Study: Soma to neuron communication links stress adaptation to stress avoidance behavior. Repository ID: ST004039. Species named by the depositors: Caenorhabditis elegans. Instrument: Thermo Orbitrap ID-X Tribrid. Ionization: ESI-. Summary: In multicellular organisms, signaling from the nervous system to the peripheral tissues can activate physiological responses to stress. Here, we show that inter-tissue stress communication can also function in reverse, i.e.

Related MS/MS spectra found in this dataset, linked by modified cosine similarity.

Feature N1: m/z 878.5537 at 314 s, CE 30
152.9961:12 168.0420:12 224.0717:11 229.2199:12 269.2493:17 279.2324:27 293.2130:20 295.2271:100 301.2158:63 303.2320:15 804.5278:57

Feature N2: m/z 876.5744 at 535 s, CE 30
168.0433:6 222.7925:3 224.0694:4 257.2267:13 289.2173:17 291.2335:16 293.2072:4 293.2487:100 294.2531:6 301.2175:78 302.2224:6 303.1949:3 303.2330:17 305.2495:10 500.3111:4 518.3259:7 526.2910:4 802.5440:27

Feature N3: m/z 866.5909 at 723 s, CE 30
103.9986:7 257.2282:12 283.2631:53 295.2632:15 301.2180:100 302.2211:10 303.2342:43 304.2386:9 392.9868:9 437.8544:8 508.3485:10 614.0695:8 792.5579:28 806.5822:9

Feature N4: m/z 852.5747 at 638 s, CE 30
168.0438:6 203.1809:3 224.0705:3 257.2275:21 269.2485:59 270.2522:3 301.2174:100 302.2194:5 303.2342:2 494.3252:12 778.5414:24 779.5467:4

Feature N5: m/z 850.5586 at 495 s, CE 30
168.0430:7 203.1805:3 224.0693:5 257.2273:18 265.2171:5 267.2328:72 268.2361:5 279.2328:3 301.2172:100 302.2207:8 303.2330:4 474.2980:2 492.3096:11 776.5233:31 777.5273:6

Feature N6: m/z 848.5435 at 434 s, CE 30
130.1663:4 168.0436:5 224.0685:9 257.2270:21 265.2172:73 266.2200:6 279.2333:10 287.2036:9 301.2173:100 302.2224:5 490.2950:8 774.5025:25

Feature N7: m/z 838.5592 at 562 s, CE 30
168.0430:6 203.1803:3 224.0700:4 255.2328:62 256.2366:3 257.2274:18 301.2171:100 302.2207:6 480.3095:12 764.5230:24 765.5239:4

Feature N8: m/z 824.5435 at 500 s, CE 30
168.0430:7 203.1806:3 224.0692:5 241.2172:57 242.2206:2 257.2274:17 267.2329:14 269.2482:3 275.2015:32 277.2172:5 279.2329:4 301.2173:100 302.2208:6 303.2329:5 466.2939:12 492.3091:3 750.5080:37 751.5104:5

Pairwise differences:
N7 to N5: +11.9994, +C
N5 to N4: +2.0160, +H2
N6 to N5: +2.0152, +H2
N5 to N2: +26.0158, +C2H2
N8 to N5: +26.0152, +C2H2
N5 to N3: +16.0323, +CH4
N5 to N1: +27.9951, +CO

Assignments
N5: Fragments are those of a phosphatidylcholine. Mass fits PC 17:1_20:5, C45H78NO8P, as [M+CH3COO]-.
N7: Fragments: 301.2171 C20H29O2-, 255.2328 C16H31O2-. Fragments are those of a phosphatidylcholine. Mass fits PC 16:0_20:5, C44H78NO8P, as [M+CH3COO]-.
N4: Fragment formulas: 778.5414 C44H77NO8P-, 301.2174 C20H29O2-, 269.2485 C17H33O2-, 257.2275 C19H29-. phosphatidylcholine; PC 17:0_20:5; C45H80NO8P; [M+CH3COO]-.
N6: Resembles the [M+CH3COO]- spectrum of PC 38:7 (m/z 862.5604); the precursor differs by -CH2. Ion C47H79NO10P-, neutral C45H76NO8P. Probably one CH2 fewer (demethylated form or lower homolog); the site is not known. The formula is firmer than the structure.
N2: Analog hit: PC 38:7 | [M+CH3COO]- | delta +14.0157 | +CH2. Likely C47H80NO8P, observed as [M+CH3COO]-. Treat the relationship as a lead only.
N8: Level 3: PC 15:0_20:5 | C43H76NO8P | [M+CH3COO]-.
N3: Fragments: 301.2180 C20H29O2-, 257.2282 C19H29-, 103.9986 C2H2NO4-. phosphatidylcholine; PC 18:0_20:5; C46H82NO8P; [M+CH3COO]-.
N1: Likely formula C46H78NO9P ([M+CH3COO]-, ion C48H81NO11P-).
